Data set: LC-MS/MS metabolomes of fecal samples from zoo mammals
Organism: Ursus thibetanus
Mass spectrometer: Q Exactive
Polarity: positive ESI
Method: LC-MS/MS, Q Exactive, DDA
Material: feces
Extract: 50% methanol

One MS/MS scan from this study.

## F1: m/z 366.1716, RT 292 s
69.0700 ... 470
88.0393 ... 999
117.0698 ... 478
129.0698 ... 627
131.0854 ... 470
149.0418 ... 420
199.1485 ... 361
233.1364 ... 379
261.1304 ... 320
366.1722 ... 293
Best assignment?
The ion is C19H28NO4S+.
Peak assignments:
69.0700 C5H9+
88.0393 C3H6NO2+
117.0698 C9H9+
129.0698 C10H9+
131.0854 C10H11+
149.0418 C9H9S+
199.1485 C15H19+
233.1364 C15H21S+
261.1304 C16H21OS+
366.1722 C19H28NO4S+ (precursor)
